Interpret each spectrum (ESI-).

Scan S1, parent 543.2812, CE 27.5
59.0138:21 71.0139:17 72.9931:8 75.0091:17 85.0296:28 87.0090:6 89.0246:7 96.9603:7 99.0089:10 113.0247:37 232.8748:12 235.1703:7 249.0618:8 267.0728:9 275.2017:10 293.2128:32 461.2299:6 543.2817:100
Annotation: Ion formula C27H43O11-; adduct and structure open. Confidence 1.00.
Fragment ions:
543.2817 C27H43O11- precursor
293.2128 C18H29O3-
275.2017 C18H27O2-
267.0728 C9H15O9-
249.0618 C9H13O8-
235.1703 C15H23O2-
113.0247 C5H5O3-
99.0089 C4H3O3-
89.0246 C3H5O3-
87.0090 C3H3O3-
85.0296 C4H5O2-
75.0091 C2H3O3-
72.9931 C2HO3-
71.0139 C3H3O2-
59.0138 C2H3O2-

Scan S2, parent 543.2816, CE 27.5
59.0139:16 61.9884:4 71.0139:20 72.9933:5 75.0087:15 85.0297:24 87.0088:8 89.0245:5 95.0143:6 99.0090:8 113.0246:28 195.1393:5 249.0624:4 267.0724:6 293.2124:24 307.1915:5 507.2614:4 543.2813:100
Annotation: Ion formula C27H43O11-; adduct and structure open. Confidence 1.00.
Fragment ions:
543.2813 C27H43O11- precursor
507.2614 C27H39O9-
307.1915 C18H27O4-
293.2124 C18H29O3-
267.0724 C9H15O9-
249.0624 C9H13O8-
195.1393 C12H19O2-
113.0246 C5H5O3-
99.0090 C4H3O3-
95.0143 C5H3O2-
89.0245 C3H5O3-
87.0088 C3H3O3-
85.0297 C4H5O2-
75.0087 C2H3O3-
72.9933 C2HO3-
71.0139 C3H3O2-
59.0139 C2H3O2-

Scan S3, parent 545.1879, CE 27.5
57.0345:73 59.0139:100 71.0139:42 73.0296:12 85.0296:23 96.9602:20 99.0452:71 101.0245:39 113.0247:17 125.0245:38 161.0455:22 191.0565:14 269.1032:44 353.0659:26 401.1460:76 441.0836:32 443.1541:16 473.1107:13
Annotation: Likely formula C24H34O14 ([M-H]-, ion C24H33O14-). Confidence 0.96.
Fragment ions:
401.1460 C18H25O10-
269.1032 C13H17O6-
191.0565 C7H11O6-
161.0455 C6H9O5-
125.0245 C6H5O3-
113.0247 C5H5O3-
101.0245 C4H5O3-
99.0452 C5H7O2-
85.0296 C4H5O2-
73.0296 C3H5O2-
71.0139 C3H3O2-
59.0139 C2H3O2-
57.0345 C3H5O-

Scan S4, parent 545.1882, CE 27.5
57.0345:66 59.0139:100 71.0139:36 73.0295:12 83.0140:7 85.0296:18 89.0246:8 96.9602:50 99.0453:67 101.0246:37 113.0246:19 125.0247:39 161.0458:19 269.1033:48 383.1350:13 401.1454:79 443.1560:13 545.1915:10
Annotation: Ion formula C24H33O14-; adduct and structure open. Confidence 0.98.
Fragment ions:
545.1915 C24H33O14- precursor
443.1560 C20H27O11-
401.1454 C18H25O10-
383.1350 C18H23O9-
269.1033 C13H17O6-
161.0458 C6H9O5-
125.0247 C6H5O3-
113.0246 C5H5O3-
101.0246 C4H5O3-
99.0453 C5H7O2-
89.0246 C3H5O3-
85.0296 C4H5O2-
83.0140 C4H3O2-
73.0295 C3H5O2-
71.0139 C3H3O2-
59.0139 C2H3O2-
57.0345 C3H5O-

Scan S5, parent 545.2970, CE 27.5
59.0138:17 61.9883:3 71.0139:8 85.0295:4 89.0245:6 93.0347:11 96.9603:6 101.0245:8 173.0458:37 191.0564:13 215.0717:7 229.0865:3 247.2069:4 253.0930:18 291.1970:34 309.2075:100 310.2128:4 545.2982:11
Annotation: Ion formula C27H45O11-; adduct and structure open. Confidence 0.96.
Fragment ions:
545.2982 C27H45O11- precursor
309.2075 C18H29O4-
291.1970 C18H27O3-
253.0930 C9H17O8-
247.2069 C17H27O-
215.0717 C13H11O3-
191.0564 C7H11O6-
173.0458 C7H9O5-
101.0245 C4H5O3-
93.0347 C6H5O-
89.0245 C3H5O3-
85.0295 C4H5O2-
71.0139 C3H3O2-
59.0138 C2H3O2-

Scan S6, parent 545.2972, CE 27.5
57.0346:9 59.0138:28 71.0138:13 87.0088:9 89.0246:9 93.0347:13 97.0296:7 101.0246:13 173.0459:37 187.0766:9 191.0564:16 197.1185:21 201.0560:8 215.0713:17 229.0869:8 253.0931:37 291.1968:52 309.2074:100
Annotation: Ion formula C27H45O11-; adduct and structure open. Confidence 0.96.
Fragment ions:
309.2074 C18H29O4-
291.1968 C18H27O3-
253.0931 C9H17O8-
229.0869 C14H13O3-
215.0713 C13H11O3-
201.0560 C12H9O3-
197.1185 C11H17O3-
191.0564 C7H11O6-
187.0766 C12H11O2-
173.0459 C7H9O5-
101.0246 C4H5O3-
97.0296 C5H5O2-
93.0347 C6H5O-
89.0246 C3H5O3-
87.0088 C3H3O3-
71.0138 C3H3O2-
59.0138 C2H3O2-
57.0346 C3H5O-

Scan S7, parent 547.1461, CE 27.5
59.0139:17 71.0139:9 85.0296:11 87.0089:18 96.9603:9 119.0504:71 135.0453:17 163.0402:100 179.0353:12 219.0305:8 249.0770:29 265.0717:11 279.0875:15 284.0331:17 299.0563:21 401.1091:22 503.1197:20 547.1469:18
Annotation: Likely formula C26H28O13 ([M-H]-, ion C26H27O13-). Confidence 0.99.
Fragment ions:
547.1469 C26H27O13- precursor
503.1197 C24H23O12-
401.1091 C17H21O11-
299.0563 C16H11O6-
284.0331 C15H8O6-•
279.0875 C14H15O6-
265.0717 C13H13O6-
249.0770 C13H13O5-
219.0305 C11H7O5-
179.0353 C9H7O4-
163.0402 C9H7O3-
135.0453 C8H7O2-
119.0504 C8H7O-
87.0089 C3H3O3-
85.0296 C4H5O2-
71.0139 C3H3O2-
59.0139 C2H3O2-

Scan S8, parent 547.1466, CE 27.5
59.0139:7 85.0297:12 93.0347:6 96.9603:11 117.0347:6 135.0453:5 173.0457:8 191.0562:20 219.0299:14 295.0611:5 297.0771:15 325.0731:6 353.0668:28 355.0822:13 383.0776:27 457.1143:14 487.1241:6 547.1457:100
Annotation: Ion formula C26H27O13-; adduct and structure open. Confidence 0.99.
Fragment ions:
547.1457 C26H27O13- precursor
487.1241 C24H23O11-
457.1143 C23H21O10-
383.0776 C20H15O8-
355.0822 C19H15O7-
353.0668 C19H13O7-
325.0731 C18H13O6-
297.0771 C17H13O5-
295.0611 C17H11O5-
219.0299 C11H7O5-
191.0562 C7H11O6-
173.0457 C7H9O5-
135.0453 C8H7O2-
117.0347 C8H5O-
93.0347 C6H5O-
85.0297 C4H5O2-
59.0139 C2H3O2-

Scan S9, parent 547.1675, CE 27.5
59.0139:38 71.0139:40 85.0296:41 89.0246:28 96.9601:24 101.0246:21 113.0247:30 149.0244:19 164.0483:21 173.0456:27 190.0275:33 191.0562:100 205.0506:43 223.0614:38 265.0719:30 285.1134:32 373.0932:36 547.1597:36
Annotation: Ion formula C23H31O15-; adduct and structure open. Confidence 1.00.
Fragment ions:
285.1134 C17H17O4-
265.0719 C13H13O6-
223.0614 C11H11O5-
205.0506 C11H9O4-
191.0562 C7H11O6-
190.0275 C10H6O4-•
173.0456 C7H9O5-
164.0483 C9H8O3-•
149.0244 C8H5O3-
113.0247 C5H5O3-
101.0246 C4H5O3-
89.0246 C3H5O3-
85.0296 C4H5O2-
71.0139 C3H3O2-
59.0139 C2H3O2-

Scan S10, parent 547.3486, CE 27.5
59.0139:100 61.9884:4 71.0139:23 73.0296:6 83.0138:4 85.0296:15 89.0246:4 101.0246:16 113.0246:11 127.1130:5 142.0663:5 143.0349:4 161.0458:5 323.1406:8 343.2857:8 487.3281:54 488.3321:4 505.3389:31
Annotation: Ion formula C28H51O10-; adduct and structure open. Confidence 0.99.
Fragment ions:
505.3389 C26H49O9-
487.3281 C26H47O8-
343.2857 C20H39O4-
161.0458 C6H9O5-
143.0349 C6H7O4-
127.1130 C8H15O-
113.0246 C5H5O3-
101.0246 C4H5O3-
89.0246 C3H5O3-
85.0296 C4H5O2-
83.0138 C4H3O2-
73.0296 C3H5O2-
71.0139 C3H3O2-
59.0139 C2H3O2-

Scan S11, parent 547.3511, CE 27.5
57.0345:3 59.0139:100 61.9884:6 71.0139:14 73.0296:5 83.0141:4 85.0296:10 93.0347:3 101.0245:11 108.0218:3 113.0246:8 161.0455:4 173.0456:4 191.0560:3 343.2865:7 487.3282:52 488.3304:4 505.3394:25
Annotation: Ion formula C28H51O10-; adduct and structure open. Confidence 0.99.
Fragment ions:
505.3394 C26H49O9-
487.3282 C26H47O8-
343.2865 C20H39O4-
173.0456 C7H9O5-
113.0246 C5H5O3-
101.0245 C4H5O3-
85.0296 C4H5O2-
73.0296 C3H5O2-
71.0139 C3H3O2-
59.0139 C2H3O2-

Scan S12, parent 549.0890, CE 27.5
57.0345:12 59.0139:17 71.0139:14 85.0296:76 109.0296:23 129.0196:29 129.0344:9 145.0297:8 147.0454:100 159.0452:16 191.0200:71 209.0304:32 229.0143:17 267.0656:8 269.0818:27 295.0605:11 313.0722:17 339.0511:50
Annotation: Ion formula C24H21O15-; adduct and structure open. Confidence 1.00.
Fragment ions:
339.0511 C18H11O7-
313.0722 C17H13O6-
269.0818 C16H13O4-
209.0304 C6H9O8-
191.0200 C6H7O7-
159.0452 C10H7O2-
147.0454 C9H7O2-
145.0297 C9H5O2-
129.0344 C9H5O-
129.0196 C5H5O4-
109.0296 C6H5O2-
85.0296 C4H5O2-
71.0139 C3H3O2-
59.0139 C2H3O2-
57.0345 C3H5O-

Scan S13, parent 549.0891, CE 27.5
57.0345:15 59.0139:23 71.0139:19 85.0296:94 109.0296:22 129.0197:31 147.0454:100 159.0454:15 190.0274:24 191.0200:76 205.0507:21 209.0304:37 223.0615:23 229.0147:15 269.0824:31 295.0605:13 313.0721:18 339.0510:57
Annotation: Ion formula C24H21O15-; adduct and structure open. Confidence 1.00.
Fragment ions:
339.0510 C18H11O7-
313.0721 C17H13O6-
269.0824 C16H13O4-
223.0615 C11H11O5-
209.0304 C6H9O8-
205.0507 C11H9O4-
191.0200 C6H7O7-
190.0274 C10H6O4-•
159.0454 C10H7O2-
147.0454 C9H7O2-
129.0197 C5H5O4-
109.0296 C6H5O2-
85.0296 C4H5O2-
71.0139 C3H3O2-
59.0139 C2H3O2-
57.0345 C3H5O-

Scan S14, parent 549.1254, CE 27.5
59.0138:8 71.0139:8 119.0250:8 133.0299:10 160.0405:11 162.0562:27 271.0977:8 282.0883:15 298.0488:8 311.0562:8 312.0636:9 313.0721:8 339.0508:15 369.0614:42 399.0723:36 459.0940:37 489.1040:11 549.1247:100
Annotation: Ion formula C25H25O14-; adduct and structure open. Class: Flavonoids. Confidence 1.00.
Fragment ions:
549.1247 C25H25O14- precursor
489.1040 C23H21O12-
459.0940 C22H19O11-
399.0723 C20H15O9-
369.0614 C19H13O8-
339.0508 C18H11O7-
313.0721 C17H13O6-
312.0636 C17H12O6-•
311.0562 C17H11O6-
298.0488 C16H10O6-•
271.0977 C16H15O4-
133.0299 C8H5O2-
71.0139 C3H3O2-
59.0138 C2H3O2-

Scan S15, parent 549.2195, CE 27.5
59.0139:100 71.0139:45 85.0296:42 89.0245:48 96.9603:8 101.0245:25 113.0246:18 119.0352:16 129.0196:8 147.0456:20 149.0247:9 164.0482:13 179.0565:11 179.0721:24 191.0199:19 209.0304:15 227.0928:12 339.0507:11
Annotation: Ion formula C24H37O14-; adduct and structure open. Confidence 1.00.
Fragment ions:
227.0928 C11H15O5-
209.0304 C6H9O8-
191.0199 C6H7O7-
179.0721 C10H11O3-
179.0565 C6H11O6-
164.0482 C9H8O3-•
149.0247 C8H5O3-
147.0456 C9H7O2-
129.0196 C5H5O4-
119.0352 C4H7O4-
113.0246 C5H5O3-
101.0245 C4H5O3-
89.0245 C3H5O3-
85.0296 C4H5O2-
71.0139 C3H3O2-
59.0139 C2H3O2-

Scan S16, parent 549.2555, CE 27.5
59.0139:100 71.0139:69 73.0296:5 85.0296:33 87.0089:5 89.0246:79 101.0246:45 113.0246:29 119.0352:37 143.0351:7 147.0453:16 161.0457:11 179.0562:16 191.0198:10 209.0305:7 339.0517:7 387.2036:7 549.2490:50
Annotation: Ion formula C25H41O13-; adduct and structure open. Confidence 1.00.
Fragment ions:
387.2036 C19H31O8-
209.0305 C6H9O8-
191.0198 C6H7O7-
179.0562 C6H11O6-
161.0457 C6H9O5-
147.0453 C9H7O2-
143.0351 C6H7O4-
119.0352 C4H7O4-
113.0246 C5H5O3-
101.0246 C4H5O3-
89.0246 C3H5O3-
87.0089 C3H3O3-
85.0296 C4H5O2-
73.0296 C3H5O2-
71.0139 C3H3O2-
59.0139 C2H3O2-

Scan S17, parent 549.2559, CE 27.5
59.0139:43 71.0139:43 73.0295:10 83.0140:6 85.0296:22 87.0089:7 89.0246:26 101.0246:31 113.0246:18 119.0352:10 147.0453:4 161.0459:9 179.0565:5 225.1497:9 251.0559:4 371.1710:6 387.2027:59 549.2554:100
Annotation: Ion formula C25H41O13-; adduct and structure open. Confidence 1.00.
Fragment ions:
549.2554 C25H41O13- precursor
387.2027 C19H31O8-
371.1710 C18H27O8-
251.0559 C12H11O6-
225.1497 C13H21O3-
179.0565 C6H11O6-
161.0459 C6H9O5-
147.0453 C9H7O2-
119.0352 C4H7O4-
113.0246 C5H5O3-
101.0246 C4H5O3-
89.0246 C3H5O3-
87.0089 C3H3O3-
85.0296 C4H5O2-
83.0140 C4H3O2-
73.0295 C3H5O2-
71.0139 C3H3O2-
59.0139 C2H3O2-

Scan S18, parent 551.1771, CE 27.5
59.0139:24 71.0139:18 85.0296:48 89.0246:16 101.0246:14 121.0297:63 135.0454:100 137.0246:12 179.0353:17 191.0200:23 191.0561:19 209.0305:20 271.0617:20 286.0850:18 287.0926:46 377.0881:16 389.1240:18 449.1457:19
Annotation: Likely formula C26H32O13 ([M-H]-, ion C26H31O13-). Confidence 0.91.
Fragment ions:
449.1457 C22H25O10-
389.1240 C20H21O8-
377.0881 C18H17O9-
287.0926 C16H15O5-
286.0850 C16H14O5-•
271.0617 C15H11O5-
209.0305 C6H9O8-
191.0561 C7H11O6-
191.0200 C6H7O7-
179.0353 C9H7O4-
137.0246 C7H5O3-
135.0454 C8H7O2-
121.0297 C7H5O2-
101.0246 C4H5O3-
89.0246 C3H5O3-
85.0296 C4H5O2-
71.0139 C3H3O2-
59.0139 C2H3O2-

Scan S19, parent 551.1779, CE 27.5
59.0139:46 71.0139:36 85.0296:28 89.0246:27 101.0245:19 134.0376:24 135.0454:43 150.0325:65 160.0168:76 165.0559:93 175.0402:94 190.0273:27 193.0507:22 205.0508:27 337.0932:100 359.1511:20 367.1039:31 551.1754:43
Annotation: Likely formula C26H32O13 ([M-H]-, ion C26H31O13-). Class: Organooxygen compounds. Confidence 0.96.
Fragment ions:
551.1754 C26H31O13- precursor
367.1039 C17H19O9-
359.1511 C20H23O6-
337.0932 C16H17O8-
205.0508 C11H9O4-
193.0507 C10H9O4-
190.0273 C10H6O4-•
175.0402 C10H7O3-
165.0559 C9H9O3-
150.0325 C8H6O3-•
135.0454 C8H7O2-
134.0376 C8H6O2-•
101.0245 C4H5O3-
89.0246 C3H5O3-
85.0296 C4H5O2-
71.0139 C3H3O2-
59.0139 C2H3O2-

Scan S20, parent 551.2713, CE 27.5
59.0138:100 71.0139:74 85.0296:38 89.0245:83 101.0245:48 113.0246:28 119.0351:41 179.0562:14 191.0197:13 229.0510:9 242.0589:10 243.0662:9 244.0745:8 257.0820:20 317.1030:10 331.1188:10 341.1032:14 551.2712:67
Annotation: Ion formula C25H43O13-; adduct and structure open. Confidence 1.00.
Fragment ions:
551.2712 C25H43O13- precursor
257.0820 C15H13O4-
243.0662 C14H11O4-
242.0589 C14H10O4-•
229.0510 C13H9O4-
191.0197 C6H7O7-
179.0562 C6H11O6-
119.0351 C4H7O4-
113.0246 C5H5O3-
101.0245 C4H5O3-
89.0245 C3H5O3-
85.0296 C4H5O2-
71.0139 C3H3O2-
59.0138 C2H3O2-

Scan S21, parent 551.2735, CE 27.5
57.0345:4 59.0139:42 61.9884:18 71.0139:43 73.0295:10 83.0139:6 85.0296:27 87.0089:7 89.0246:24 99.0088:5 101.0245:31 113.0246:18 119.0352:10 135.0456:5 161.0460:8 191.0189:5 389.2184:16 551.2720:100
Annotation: Ion formula C25H43O13-; adduct and structure open. Confidence 1.00.
Fragment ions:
551.2720 C25H43O13- precursor
389.2184 C19H33O8-
161.0460 C6H9O5-
135.0456 C8H7O2-
119.0352 C4H7O4-
113.0246 C5H5O3-
101.0245 C4H5O3-
99.0088 C4H3O3-
89.0246 C3H5O3-
87.0089 C3H3O3-
85.0296 C4H5O2-
83.0139 C4H3O2-
73.0295 C3H5O2-
71.0139 C3H3O2-
59.0139 C2H3O2-
57.0345 C3H5O-

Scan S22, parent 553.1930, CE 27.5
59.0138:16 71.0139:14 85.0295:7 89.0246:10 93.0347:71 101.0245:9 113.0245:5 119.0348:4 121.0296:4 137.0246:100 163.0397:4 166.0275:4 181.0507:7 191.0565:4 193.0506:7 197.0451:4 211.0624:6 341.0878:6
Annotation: Ion formula C26H33O13-; adduct and structure open. Confidence 0.96.
Fragment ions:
341.0878 C15H17O9-
211.0624 C10H11O5-
197.0451 C9H9O5-
193.0506 C10H9O4-
181.0507 C9H9O4-
137.0246 C7H5O3-
119.0348 C4H7O4-
113.0245 C5H5O3-
101.0245 C4H5O3-
93.0347 C6H5O-
89.0246 C3H5O3-
85.0295 C4H5O2-
71.0139 C3H3O2-
59.0138 C2H3O2-

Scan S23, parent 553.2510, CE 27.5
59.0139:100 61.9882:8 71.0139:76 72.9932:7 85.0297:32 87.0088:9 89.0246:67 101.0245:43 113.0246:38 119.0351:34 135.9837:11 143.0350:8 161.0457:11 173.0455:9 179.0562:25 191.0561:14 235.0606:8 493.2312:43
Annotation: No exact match. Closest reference: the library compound, CC12CCC(C(OC3OC(COC4OCC(O)(CO)C4O)C(O)C(O)C3O)C1)C(C)(C)O2 ([M+HCOO]- 509.2240), shifted by +44.0262 (+C2H4O). So [M+HCOO]- of C23H40O12. The scaffold is a hypothesis.
Fragment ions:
191.0561 C7H11O6-
173.0455 C7H9O5-
161.0457 C6H9O5-
143.0350 C6H7O4-
119.0351 C4H7O4-
113.0246 C5H5O3-
101.0245 C4H5O3-
89.0246 C3H5O3-
87.0088 C3H3O3-
85.0297 C4H5O2-
72.9932 C2HO3-
71.0139 C3H3O2-
59.0139 C2H3O2-

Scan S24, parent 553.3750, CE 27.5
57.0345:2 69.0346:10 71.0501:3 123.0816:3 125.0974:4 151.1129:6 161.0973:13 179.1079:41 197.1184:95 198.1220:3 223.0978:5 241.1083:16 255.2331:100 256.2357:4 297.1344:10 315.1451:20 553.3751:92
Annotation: Ion formula C31H53O8-; adduct and structure open. Confidence 0.99.
Fragment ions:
553.3751 C31H53O8- precursor
315.1451 C15H23O7-
297.1344 C15H21O6-
255.2331 C16H31O2-
241.1083 C12H17O5-
223.0978 C12H15O4-
197.1184 C11H17O3-
179.1079 C11H15O2-
161.0973 C11H13O-
151.1129 C10H15O-
125.0974 C8H13O-
69.0346 C4H5O-

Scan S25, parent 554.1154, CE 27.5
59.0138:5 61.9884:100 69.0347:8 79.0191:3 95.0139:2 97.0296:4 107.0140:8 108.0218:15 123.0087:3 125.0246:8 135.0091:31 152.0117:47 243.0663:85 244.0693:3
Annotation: The ion is best explained as C23H24NO15-.
Fragment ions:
243.0663 C14H11O4-
152.0117 C7H4O4-•
125.0246 C6H5O3-
108.0218 C6H4O2-•
97.0296 C5H5O2-
69.0347 C4H5O-
59.0138 C2H3O2-

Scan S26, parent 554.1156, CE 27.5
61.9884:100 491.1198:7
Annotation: Precursor ion composition C23H24NO15-; no structure assigned.

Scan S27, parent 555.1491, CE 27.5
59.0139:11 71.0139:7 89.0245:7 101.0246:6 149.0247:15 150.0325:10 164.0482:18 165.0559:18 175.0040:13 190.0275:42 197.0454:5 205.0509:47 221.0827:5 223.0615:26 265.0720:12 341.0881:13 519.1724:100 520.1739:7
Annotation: Likely formula C22H32O14 ([M+Cl]-, ion C22H32ClO14-). Confidence 0.99.
Fragment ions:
519.1724 C22H31O14-
341.0881 C15H17O9-
265.0720 C13H13O6-
223.0615 C11H11O5-
221.0827 C12H13O4-
205.0509 C11H9O4-
197.0454 C9H9O5-
190.0275 C10H6O4-•
165.0559 C9H9O3-
164.0482 C9H8O3-•
150.0325 C8H6O3-•
149.0247 C8H5O3-
101.0246 C4H5O3-
89.0245 C3H5O3-
71.0139 C3H3O2-
59.0139 C2H3O2-

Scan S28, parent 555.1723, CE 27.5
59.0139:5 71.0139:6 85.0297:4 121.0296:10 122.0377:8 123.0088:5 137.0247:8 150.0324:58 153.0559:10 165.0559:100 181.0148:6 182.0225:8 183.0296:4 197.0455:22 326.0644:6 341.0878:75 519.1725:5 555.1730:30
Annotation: Likely formula C25H32O14 ([M-H]-, ion C25H31O14-). Confidence 1.00.
Fragment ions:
555.1730 C25H31O14- precursor
341.0878 C15H17O9-
197.0455 C9H9O5-
183.0296 C8H7O5-
181.0148 C8H5O5-
165.0559 C9H9O3-
153.0559 C8H9O3-
150.0324 C8H6O3-•
137.0247 C7H5O3-
121.0296 C7H5O2-
85.0297 C4H5O2-
71.0139 C3H3O2-
59.0139 C2H3O2-
Ranked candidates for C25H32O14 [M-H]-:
COc1cc(C(O)C(O)CO)ccc1OC1OC(COC(=O)c2cc(OC)c(O)c(OC)c2)C(O)C(O)C1O (in silico): 0.11
none of these: 0.89

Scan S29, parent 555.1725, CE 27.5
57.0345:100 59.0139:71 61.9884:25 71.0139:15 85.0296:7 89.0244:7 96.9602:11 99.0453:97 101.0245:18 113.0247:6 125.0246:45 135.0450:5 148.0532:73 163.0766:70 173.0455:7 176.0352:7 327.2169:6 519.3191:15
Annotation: Ion formula C25H31O14-; adduct and structure open. Confidence 0.99.
Fragment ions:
173.0455 C7H9O5-
163.0766 C10H11O2-
148.0532 C9H8O2-•
135.0450 C8H7O2-
125.0246 C6H5O3-
113.0247 C5H5O3-
101.0245 C4H5O3-
99.0453 C5H7O2-
89.0244 C3H5O3-
85.0296 C4H5O2-
71.0139 C3H3O2-
59.0139 C2H3O2-
57.0345 C3H5O-

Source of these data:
Species named by the depositors: Phyllostachys edulis
Acquired on: Q Exactive
Study: Reference metabolome of Phyllostachys edulis, several tissues, redundant spectra removed
